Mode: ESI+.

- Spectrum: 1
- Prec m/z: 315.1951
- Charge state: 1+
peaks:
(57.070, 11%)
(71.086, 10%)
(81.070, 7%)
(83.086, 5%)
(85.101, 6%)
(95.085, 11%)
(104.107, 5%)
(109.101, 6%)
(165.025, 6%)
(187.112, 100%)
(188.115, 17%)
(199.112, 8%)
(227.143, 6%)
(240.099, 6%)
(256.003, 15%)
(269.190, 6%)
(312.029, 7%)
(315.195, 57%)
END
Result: Tentative: 1,4a-dimethyl-9-oxo-7-propan-2-yl-3,4,10,10a-tetrahydro-2H-phenanthrene-1-carboxylic acid (C20H26O3, [M+H]+), CC(C)c1ccc2c(c1)C(=O)CC1C(C)(C(=O)O)CCCC21C, or a close isomer. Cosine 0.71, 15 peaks. It comes off at 311 s.
Assigned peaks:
187.112 = C13H15O+
199.112 = C14H15O+
227.143 = C16H19O+ (C4H8O2 lost)
269.190 = C19H25O+ (CH2O2 lost)
315.195 = precursor

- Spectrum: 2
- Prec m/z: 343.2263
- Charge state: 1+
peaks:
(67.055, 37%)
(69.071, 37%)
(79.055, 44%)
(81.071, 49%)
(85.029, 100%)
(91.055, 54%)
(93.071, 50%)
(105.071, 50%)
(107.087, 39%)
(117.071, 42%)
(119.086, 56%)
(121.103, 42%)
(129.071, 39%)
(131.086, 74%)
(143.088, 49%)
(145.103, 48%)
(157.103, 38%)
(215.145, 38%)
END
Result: The ion is C22H31O3+. It comes off at 301 s.
Assigned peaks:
67.055 = C5H7+
69.071 = C5H9+
79.055 = C6H7+
81.071 = C6H9+
85.029 = C4H5O2+
91.055 = C7H7+
93.071 = C7H9+
105.071 = C8H9+
107.087 = C8H11+
117.071 = C9H9+
119.086 = C9H11+
131.086 = C10H11+

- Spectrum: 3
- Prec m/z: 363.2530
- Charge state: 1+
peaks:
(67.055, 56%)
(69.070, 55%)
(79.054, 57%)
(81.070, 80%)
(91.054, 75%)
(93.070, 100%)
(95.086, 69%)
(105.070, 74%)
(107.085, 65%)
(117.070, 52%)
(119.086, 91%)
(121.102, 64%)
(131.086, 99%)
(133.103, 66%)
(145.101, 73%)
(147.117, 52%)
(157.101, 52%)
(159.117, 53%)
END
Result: Likely formula C22H34O4 ([M+H]+, ion C22H35O4+). It comes off at 300 s.
Assigned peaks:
67.055 = C5H7+
69.070 = C5H9+
79.054 = C6H7+
81.070 = C6H9+
91.054 = C7H7+
93.070 = C7H9+
95.086 = C7H11+
105.070 = C8H9+
107.085 = C8H11+
117.070 = C9H9+
119.086 = C9H11+
121.102 = C9H13+
131.086 = C10H11+
145.101 = C11H13+
147.117 = C11H15+
157.101 = C12H13+
159.117 = C12H15+

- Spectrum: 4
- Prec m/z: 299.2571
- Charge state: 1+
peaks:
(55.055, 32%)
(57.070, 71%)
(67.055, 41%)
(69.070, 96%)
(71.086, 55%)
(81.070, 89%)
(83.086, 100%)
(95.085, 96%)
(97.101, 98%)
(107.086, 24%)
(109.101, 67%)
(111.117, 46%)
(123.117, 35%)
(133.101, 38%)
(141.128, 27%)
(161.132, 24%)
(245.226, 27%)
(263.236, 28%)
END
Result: The ion is C18H35O3+. It comes off at 331 s.
Assigned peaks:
55.055 = C4H7+
57.070 = C4H9+
67.055 = C5H7+
69.070 = C5H9+
71.086 = C5H11+
81.070 = C6H9+
83.086 = C6H11+
95.085 = C7H11+
97.101 = C7H13+
107.086 = C8H11+
109.101 = C8H13+
111.117 = C8H15+
123.117 = C9H15+
133.101 = C10H13+
141.128 = C9H17O+
161.132 = C12H17+
245.226 = C18H29+ (3 H2O lost)
263.236 = C18H31O+ (2 H2O lost)

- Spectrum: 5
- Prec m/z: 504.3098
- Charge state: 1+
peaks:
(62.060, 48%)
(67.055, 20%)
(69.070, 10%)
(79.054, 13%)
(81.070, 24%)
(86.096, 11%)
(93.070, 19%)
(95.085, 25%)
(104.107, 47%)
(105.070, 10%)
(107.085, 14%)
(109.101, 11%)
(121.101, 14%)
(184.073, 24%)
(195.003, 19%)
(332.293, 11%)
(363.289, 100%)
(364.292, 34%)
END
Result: The ion is C25H47NO7P+. Likely class: Glycerophospholipids. It comes off at 311 s.
Assigned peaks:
62.060 = C2H8NO+
67.055 = C5H7+
69.070 = C5H9+
79.054 = C6H7+
81.070 = C6H9+
86.096 = C5H12N+
93.070 = C7H9+
95.085 = C7H11+
104.107 = C5H14NO+
105.070 = C8H9+
107.085 = C8H11+
109.101 = C8H13+
121.101 = C9H13+
184.073 = C5H15NO4P+
332.293 = C22H38NO+
363.289 = C23H39O3+

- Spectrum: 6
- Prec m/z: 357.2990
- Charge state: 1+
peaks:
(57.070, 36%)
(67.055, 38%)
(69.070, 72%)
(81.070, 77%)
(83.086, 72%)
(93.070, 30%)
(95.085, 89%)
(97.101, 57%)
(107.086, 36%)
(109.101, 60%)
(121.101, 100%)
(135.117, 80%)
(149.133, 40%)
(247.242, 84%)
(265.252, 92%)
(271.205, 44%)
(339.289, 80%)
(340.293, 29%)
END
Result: Lipid MG 18:1 (C21H40O4, [M+H]+); chains and positions are not fixed. It comes off at 344 s.
Assigned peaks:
57.070 = C4H9+
67.055 = C5H7+
69.070 = C5H9+
81.070 = C6H9+
83.086 = C6H11+
93.070 = C7H9+
95.085 = C7H11+
97.101 = C7H13+
107.086 = C8H11+
109.101 = C8H13+
121.101 = C9H13+
135.117 = C10H15+
149.133 = C11H17+
247.242 = C18H31+
265.252 = C18H33O+ (C3H8O3 lost)
339.289 = C21H39O3+ (H2O lost)

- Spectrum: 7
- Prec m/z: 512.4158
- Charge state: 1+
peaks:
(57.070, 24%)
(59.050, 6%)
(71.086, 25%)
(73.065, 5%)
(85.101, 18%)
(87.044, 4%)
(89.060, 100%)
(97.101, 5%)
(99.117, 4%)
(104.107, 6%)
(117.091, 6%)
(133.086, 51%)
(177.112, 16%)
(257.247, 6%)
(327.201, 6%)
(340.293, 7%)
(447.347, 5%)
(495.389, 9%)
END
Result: The ion is C26H58NO8+. It comes off at 332 s.
Assigned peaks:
57.070 = C4H9+
59.050 = C3H7O+
71.086 = C5H11+
73.065 = C4H9O+
85.101 = C6H13+
87.044 = C4H7O2+
89.060 = C4H9O2+
97.101 = C7H13+
117.091 = C6H13O2+
133.086 = C6H13O3+
177.112 = C8H17O4+
257.247 = C16H33O2+
327.201 = C14H31O8+
495.389 = C26H55O8+ (NH3 lost)

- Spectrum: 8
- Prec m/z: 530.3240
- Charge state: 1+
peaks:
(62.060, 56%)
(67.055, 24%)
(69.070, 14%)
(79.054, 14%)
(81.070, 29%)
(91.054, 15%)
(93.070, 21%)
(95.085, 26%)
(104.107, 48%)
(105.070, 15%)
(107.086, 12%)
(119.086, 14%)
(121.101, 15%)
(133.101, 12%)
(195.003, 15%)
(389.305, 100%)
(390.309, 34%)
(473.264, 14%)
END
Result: The ion is C27H49NO7P+. Likely class: Glycerophospholipids. It comes off at 316 s.
Assigned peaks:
62.060 = C2H8NO+
67.055 = C5H7+
69.070 = C5H9+
79.054 = C6H7+
81.070 = C6H9+
91.054 = C7H7+
93.070 = C7H9+
95.085 = C7H11+
104.107 = C5H14NO+
105.070 = C8H9+
107.086 = C8H11+
119.086 = C9H11+
121.101 = C9H13+
133.101 = C10H13+
389.305 = C25H41O3+
473.264 = C24H42O7P+ (C3H7N lost)

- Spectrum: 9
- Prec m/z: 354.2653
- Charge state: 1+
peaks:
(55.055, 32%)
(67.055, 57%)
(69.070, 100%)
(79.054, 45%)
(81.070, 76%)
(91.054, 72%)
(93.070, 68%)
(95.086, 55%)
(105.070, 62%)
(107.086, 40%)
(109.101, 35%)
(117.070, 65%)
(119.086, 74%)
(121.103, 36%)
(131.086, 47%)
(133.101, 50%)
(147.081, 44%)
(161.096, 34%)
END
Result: Likely formula C20H32O4 ([M+NH4]+, ion C20H36NO4+). It comes off at 307 s.
Assigned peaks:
55.055 = C4H7+
67.055 = C5H7+
69.070 = C5H9+
79.054 = C6H7+
81.070 = C6H9+
91.054 = C7H7+
93.070 = C7H9+
95.086 = C7H11+
105.070 = C8H9+
107.086 = C8H11+
109.101 = C8H13+
117.070 = C9H9+
119.086 = C9H11+
131.086 = C10H11+
133.101 = C10H13+
147.081 = C10H11O+
161.096 = C11H13O+

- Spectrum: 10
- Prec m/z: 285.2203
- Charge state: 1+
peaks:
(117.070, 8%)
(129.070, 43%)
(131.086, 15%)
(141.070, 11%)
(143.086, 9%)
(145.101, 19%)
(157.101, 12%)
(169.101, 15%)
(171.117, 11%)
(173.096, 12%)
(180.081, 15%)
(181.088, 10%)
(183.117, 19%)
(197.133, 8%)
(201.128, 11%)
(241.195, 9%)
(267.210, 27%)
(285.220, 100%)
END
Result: The ion is C20H29O+. It comes off at 318 s.
Assigned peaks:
117.070 = C9H9+
129.070 = C10H9+
131.086 = C10H11+
141.070 = C11H9+
143.086 = C11H11+
145.101 = C11H13+
157.101 = C12H13+
169.101 = C13H13+
171.117 = C13H15+
173.096 = C12H13O+
183.117 = C14H15+
197.133 = C15H17+ (C5H12O lost)
201.128 = C14H17O+ (C6H12 lost)
241.195 = C18H25+ (C2H4O lost)
267.210 = C20H27+ (H2O lost)
285.220 = precursor

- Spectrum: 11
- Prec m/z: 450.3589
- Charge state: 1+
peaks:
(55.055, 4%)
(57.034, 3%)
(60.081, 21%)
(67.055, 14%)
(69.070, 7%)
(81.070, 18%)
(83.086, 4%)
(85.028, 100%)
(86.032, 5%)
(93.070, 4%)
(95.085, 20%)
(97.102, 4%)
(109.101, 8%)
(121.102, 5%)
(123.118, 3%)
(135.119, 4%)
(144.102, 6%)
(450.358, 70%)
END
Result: The ion is C27H48NO4+. Likely class: Fatty Acyls. It comes off at 314 s.
Assigned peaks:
60.081 = C3H10N+
67.055 = C5H7+
69.070 = C5H9+
81.070 = C6H9+
83.086 = C6H11+
85.028 = C4H5O2+
93.070 = C7H9+
95.085 = C7H11+
109.101 = C8H13+
121.102 = C9H13+
144.102 = C7H14NO2+
450.358 = precursor

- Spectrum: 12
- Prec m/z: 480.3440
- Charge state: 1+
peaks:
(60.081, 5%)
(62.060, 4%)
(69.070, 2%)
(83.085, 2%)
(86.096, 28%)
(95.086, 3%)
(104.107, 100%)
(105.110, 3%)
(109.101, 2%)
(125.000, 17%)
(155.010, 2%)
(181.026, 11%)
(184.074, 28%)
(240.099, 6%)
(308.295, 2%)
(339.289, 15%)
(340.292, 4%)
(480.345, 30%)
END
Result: The ion is C24H51NO6P+. Likely class: Glycerophospholipids. It comes off at 319 s.
Assigned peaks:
60.081 = C3H10N+
86.096 = C5H12N+
104.107 = C5H14NO+
125.000 = C2H6O4P+
181.026 = C5H10O5P+
184.074 = C5H15NO4P+
240.099 = C8H19NO5P+
339.289 = C21H39O3+
480.345 = precursor

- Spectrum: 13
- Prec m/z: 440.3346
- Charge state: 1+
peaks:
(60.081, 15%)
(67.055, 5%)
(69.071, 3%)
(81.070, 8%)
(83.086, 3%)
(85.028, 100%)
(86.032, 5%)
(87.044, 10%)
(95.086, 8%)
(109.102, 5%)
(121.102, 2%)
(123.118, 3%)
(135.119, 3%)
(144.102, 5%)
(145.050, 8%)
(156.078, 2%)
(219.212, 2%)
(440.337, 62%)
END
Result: acylcarnitine; CAR 18:2;O; C25H45NO5; [M+H]+. The places of the oxygens and of any double bond are not determined. It comes off at 297 s.
Assigned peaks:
60.081 = C3H10N+
67.055 = C5H7+
81.070 = C6H9+
85.028 = C4H5O2+
87.044 = C4H7O2+
95.086 = C7H11+
109.102 = C8H13+
144.102 = C7H14NO2+
145.050 = C6H9O4+
440.337 = precursor

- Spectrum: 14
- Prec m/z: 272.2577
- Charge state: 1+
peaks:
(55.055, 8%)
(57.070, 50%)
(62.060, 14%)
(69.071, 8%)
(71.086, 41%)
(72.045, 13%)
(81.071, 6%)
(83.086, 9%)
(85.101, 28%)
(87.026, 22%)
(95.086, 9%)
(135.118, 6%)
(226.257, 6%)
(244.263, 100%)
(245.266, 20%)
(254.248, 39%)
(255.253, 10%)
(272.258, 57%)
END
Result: The ion is C16H34NO2+. It comes off at 327 s.
Assigned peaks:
55.055 = C4H7+
57.070 = C4H9+
62.060 = C2H8NO+
69.071 = C5H9+
71.086 = C5H11+
72.045 = C3H6NO+
81.071 = C6H9+
83.086 = C6H11+
85.101 = C6H13+
95.086 = C7H11+
244.263 = C15H34NO+ (CO lost)
254.248 = C16H32NO+ (H2O lost)
272.258 = precursor

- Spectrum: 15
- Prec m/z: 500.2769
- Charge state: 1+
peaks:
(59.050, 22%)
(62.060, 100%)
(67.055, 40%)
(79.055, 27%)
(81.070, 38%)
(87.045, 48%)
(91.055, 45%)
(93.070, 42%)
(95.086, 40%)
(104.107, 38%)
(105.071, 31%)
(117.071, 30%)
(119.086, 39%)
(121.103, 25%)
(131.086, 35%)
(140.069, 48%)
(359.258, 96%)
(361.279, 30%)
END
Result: The ion is C25H43NO7P+. Likely class: Glycerophospholipids. It comes off at 299 s.
Assigned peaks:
59.050 = C3H7O+
62.060 = C2H8NO+
67.055 = C5H7+
79.055 = C6H7+
81.070 = C6H9+
87.045 = C4H7O2+
91.055 = C7H7+
93.070 = C7H9+
95.086 = C7H11+
104.107 = C5H14NO+
105.071 = C8H9+
119.086 = C9H11+
131.086 = C10H11+
359.258 = C23H35O3+

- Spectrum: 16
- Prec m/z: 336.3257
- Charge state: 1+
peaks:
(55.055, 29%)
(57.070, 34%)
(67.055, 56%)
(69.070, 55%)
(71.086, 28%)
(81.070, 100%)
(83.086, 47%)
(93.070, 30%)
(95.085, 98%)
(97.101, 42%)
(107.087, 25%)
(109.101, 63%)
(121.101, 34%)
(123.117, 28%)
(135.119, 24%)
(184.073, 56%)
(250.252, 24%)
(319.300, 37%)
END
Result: Best formula C22H41NO as [M+H]+; not identified further. It comes off at 337 s.
Assigned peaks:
55.055 = C4H7+
57.070 = C4H9+
67.055 = C5H7+
69.070 = C5H9+
71.086 = C5H11+
81.070 = C6H9+
83.086 = C6H11+
93.070 = C7H9+
95.085 = C7H11+
97.101 = C7H13+
107.087 = C8H11+
109.101 = C8H13+
121.101 = C9H13+
123.117 = C9H15+
250.252 = C17H32N+ (C5H10O lost)
319.300 = C22H39O+ (NH3 lost)

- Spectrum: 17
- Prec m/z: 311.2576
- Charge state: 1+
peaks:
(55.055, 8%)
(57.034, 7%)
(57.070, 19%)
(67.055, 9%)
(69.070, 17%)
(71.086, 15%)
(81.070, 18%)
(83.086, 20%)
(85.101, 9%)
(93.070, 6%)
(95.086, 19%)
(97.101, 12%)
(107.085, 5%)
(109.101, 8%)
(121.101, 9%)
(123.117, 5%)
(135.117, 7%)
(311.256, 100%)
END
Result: The ion is C19H35O3+. It comes off at 334 s.
Assigned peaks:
55.055 = C4H7+
57.034 = C3H5O+
57.070 = C4H9+
67.055 = C5H7+
69.070 = C5H9+
71.086 = C5H11+
81.070 = C6H9+
83.086 = C6H11+
85.101 = C6H13+
93.070 = C7H9+
95.086 = C7H11+
97.101 = C7H13+
107.085 = C8H11+
109.101 = C8H13+
121.101 = C9H13+
123.117 = C9H15+
135.117 = C10H15+
311.256 = precursor

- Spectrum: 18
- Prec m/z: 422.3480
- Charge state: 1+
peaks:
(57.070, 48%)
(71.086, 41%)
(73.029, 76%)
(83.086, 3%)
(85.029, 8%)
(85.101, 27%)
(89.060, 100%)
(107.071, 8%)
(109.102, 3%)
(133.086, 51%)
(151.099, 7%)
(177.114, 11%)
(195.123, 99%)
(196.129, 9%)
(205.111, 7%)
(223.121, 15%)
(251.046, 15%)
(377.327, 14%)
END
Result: Likely formula C22H44O6 ([M+NH4]+, ion C22H48NO6+). It comes off at 346 s.
Assigned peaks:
57.070 = C4H9+
71.086 = C5H11+
73.029 = C3H5O2+
85.029 = C4H5O2+
85.101 = C6H13+
107.071 = C4H11O3+
195.123 = C8H19O5+
377.327 = C21H45O5+ (CH3NO lost)
Chance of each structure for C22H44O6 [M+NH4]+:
CCCCCCCCCCCCCOCCOCCOCCOCCOC=O (in silico) (0.20)
none of these (0.80)

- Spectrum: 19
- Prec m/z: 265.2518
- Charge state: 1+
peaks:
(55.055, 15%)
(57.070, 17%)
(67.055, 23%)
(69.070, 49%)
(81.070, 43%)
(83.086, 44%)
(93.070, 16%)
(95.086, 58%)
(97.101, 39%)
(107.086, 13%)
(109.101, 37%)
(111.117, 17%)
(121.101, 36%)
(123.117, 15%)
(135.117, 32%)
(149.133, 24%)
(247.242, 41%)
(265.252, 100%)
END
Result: The ion is C18H33O+. Likely class: Fatty Acyls. It comes off at 352 s.
Assigned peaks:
55.055 = C4H7+
57.070 = C4H9+
67.055 = C5H7+
69.070 = C5H9+
81.070 = C6H9+
83.086 = C6H11+
93.070 = C7H9+
95.086 = C7H11+
97.101 = C7H13+
107.086 = C8H11+
109.101 = C8H13+
111.117 = C8H15+
121.101 = C9H13+
123.117 = C9H15+
135.117 = C10H15+
149.133 = C11H17+
247.242 = C18H31+ (H2O lost)
265.252 = precursor

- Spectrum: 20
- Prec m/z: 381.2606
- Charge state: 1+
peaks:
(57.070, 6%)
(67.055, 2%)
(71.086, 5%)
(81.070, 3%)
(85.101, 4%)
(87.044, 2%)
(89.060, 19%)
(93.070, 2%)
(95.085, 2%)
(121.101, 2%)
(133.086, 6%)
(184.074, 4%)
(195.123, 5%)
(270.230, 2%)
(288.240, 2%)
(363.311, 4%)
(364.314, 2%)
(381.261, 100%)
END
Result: Likely formula C20H38O5 ([M+Na]+, ion C20H38NaO5+). Likely class: Fatty Acyls. Another ion of the same compound would help confirm this. It comes off at 333 s.
Assigned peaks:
57.070 = C4H9+
67.055 = C5H7+
71.086 = C5H11+
81.070 = C6H9+
85.101 = C6H13+
87.044 = C4H7O2+
93.070 = C7H9+
95.085 = C7H11+
121.101 = C9H13+
195.123 = C8H19O5+
381.261 = precursor

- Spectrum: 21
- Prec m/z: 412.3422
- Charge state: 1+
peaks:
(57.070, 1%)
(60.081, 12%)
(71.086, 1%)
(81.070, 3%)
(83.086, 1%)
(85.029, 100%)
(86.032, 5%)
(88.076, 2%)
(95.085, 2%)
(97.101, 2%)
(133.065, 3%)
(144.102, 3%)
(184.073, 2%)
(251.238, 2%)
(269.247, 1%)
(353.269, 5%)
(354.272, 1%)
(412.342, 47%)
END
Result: [M+H]+ of CAR 17:1, C24H45NO4 (rule-based lipid annotation). It comes off at 314 s.
Assigned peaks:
60.081 = C3H10N+
85.029 = C4H5O2+
353.269 = C21H37O4+ (C3H9N lost)
412.342 = precursor

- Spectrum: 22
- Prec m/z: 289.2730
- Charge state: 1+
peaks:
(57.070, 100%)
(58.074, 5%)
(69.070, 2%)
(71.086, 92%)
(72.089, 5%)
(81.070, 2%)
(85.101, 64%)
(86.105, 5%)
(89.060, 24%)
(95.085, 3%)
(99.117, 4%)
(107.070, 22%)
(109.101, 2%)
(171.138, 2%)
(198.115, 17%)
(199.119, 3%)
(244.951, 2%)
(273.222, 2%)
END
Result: Likely formula C17H36O3 ([M+H]+, ion C17H37O3+). Likely class: Organooxygen compounds. It comes off at 333 s.
Assigned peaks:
57.070 = C4H9+
71.086 = C5H11+
85.101 = C6H13+
99.117 = C7H15+
107.070 = C4H11O3+
Chance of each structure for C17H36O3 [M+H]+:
2-(2-tridecoxyethoxy)ethanol, CCCCCCCCCCCCCOCCOCCO (0.27)
none of these (0.73)

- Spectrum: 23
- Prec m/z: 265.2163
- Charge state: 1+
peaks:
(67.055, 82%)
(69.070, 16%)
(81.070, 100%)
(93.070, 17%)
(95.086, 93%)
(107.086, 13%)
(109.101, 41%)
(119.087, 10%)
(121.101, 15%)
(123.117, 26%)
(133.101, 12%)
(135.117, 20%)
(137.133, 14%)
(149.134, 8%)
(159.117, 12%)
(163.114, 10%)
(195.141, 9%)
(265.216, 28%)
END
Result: The ion is C17H29O2+. It comes off at 309 s.
Assigned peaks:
67.055 = C5H7+
69.070 = C5H9+
81.070 = C6H9+
93.070 = C7H9+
95.086 = C7H11+
107.086 = C8H11+
109.101 = C8H13+
121.101 = C9H13+
123.117 = C9H15+
133.101 = C10H13+
135.117 = C10H15+
137.133 = C10H17+
265.216 = precursor

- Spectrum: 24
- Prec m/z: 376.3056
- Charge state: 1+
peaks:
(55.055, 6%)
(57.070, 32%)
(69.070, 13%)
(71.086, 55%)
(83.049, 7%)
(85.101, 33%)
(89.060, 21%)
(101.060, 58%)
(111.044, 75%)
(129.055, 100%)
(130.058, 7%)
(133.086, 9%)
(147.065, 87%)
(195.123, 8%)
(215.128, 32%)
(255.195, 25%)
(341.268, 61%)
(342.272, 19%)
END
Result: Likely formula C20H38O5 ([M+NH4]+, ion C20H42NO5+). It comes off at 334 s.
Assigned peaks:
55.055 = C4H7+
57.070 = C4H9+
69.070 = C5H9+
71.086 = C5H11+
83.049 = C5H7O+
85.101 = C6H13+
101.060 = C5H9O2+
111.044 = C6H7O2+
129.055 = C6H9O3+
147.065 = C6H11O4+
195.123 = C8H19O5+
341.268 = C20H37O4+ (H2O + NH3 lost)

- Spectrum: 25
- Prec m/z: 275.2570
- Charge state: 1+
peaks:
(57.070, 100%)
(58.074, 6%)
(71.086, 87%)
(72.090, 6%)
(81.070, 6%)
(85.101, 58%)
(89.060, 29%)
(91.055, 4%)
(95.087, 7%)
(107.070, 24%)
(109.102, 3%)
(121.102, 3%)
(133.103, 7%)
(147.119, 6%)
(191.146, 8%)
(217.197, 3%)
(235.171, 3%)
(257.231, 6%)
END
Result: Likely formula C16H34O3 ([M+H]+, ion C16H35O3+). It comes off at 327 s.
Assigned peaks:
57.070 = C4H9+
71.086 = C5H11+
81.070 = C6H9+
85.101 = C6H13+
95.087 = C7H11+
107.070 = C4H11O3+
Chance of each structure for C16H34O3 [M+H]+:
2-(2-dodecoxyethoxy)ethanol, CCCCCCCCCCCCOCCOCCO (0.30)
2-[2-(10-methylundecoxy)ethoxy]ethanol, CC(C)CCCCCCCCCOCCOCCO (0.04)
3-dodecoxy-2-methoxypropan-1-ol, CCCCCCCCCCCCOCC(CO)OC (0.03)
none of these (0.63)

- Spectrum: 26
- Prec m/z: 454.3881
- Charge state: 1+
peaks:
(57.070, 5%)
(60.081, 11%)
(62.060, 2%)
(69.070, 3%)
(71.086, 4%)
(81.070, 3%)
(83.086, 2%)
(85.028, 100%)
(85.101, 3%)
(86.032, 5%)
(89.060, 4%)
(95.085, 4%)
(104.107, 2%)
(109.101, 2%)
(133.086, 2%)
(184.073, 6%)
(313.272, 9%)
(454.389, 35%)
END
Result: acylcarnitine; CAR 20:1; C27H51NO4; [M+H]+. It comes off at 326 s.
Assigned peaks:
57.070 = C4H9+
60.081 = C3H10N+
71.086 = C5H11+
85.028 = C4H5O2+
313.272 = C19H37O3+
454.389 = precursor

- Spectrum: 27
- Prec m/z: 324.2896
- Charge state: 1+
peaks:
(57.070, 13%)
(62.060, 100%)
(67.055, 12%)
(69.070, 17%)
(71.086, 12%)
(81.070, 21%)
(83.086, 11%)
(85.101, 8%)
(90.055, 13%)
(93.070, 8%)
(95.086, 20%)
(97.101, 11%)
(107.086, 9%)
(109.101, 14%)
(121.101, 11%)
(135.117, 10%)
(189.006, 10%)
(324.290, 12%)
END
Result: Fragments are those of a N-acylethanolamine. Mass fits NAE 18:2, C20H37NO2, as [M+H]+. It comes off at 330 s.
Assigned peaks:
57.070 = C4H9+
62.060 = C2H8NO+
67.055 = C5H7+
69.070 = C5H9+
71.086 = C5H11+
81.070 = C6H9+
83.086 = C6H11+
85.101 = C6H13+
90.055 = C3H8NO2+
93.070 = C7H9+
95.086 = C7H11+
97.101 = C7H13+
107.086 = C8H11+
109.101 = C8H13+
121.101 = C9H13+
135.117 = C10H15+
324.290 = precursor

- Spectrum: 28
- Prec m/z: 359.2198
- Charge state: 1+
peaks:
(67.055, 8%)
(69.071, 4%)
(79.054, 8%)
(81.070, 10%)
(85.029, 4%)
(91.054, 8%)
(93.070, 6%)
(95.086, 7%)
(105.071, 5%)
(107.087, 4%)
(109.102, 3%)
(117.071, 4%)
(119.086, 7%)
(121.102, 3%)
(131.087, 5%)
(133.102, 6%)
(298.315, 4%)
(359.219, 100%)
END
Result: The ion is C22H31O4+. It comes off at 304 s.
Assigned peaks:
67.055 = C5H7+
69.071 = C5H9+
79.054 = C6H7+
81.070 = C6H9+
85.029 = C4H5O2+
91.054 = C7H7+
93.070 = C7H9+
95.086 = C7H11+
105.071 = C8H9+
107.087 = C8H11+
109.102 = C8H13+
119.086 = C9H11+
121.102 = C9H13+
133.102 = C10H13+
359.219 = precursor

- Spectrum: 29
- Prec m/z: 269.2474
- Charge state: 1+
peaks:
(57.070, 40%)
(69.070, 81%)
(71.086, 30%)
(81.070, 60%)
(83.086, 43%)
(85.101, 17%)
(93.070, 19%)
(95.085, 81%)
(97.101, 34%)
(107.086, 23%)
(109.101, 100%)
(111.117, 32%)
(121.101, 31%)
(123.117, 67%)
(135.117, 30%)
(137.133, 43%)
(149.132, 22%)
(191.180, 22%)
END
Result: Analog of FA 18:1; mass difference -14.0157, -CH2. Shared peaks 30, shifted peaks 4. Formula C17H32O2, [M+H]+. Reads as one CH2 fewer (demethylated form or lower homolog). The link is tentative. It comes off at 324 s.
Assigned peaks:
57.070 = C4H9+
69.070 = C5H9+
71.086 = C5H11+
81.070 = C6H9+
83.086 = C6H11+
85.101 = C6H13+
93.070 = C7H9+
95.085 = C7H11+
97.101 = C7H13+
107.086 = C8H11+
109.101 = C8H13+
111.117 = C8H15+
121.101 = C9H13+
123.117 = C9H15+
135.117 = C10H15+
137.133 = C10H17+
191.180 = C14H23+ (C3H10O2 lost)

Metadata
Species: Mus musculus
Instrument: Q-Exactive
Preparation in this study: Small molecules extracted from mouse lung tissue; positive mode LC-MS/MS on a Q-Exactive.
Setting: In chamber
Material: lung tissue
Genotype: LDLR knockout
Treatment: intermittent hypoxia/hypercapnia (IHH)
Medium: high-fat diet
Time: 6 weeks
Method: positive mode LC-MS/MS, Q-Exactive
Latitude and longitude as deposited: 32.84 N, 117.26 W
Project: Mouse Lung Tissue Extract
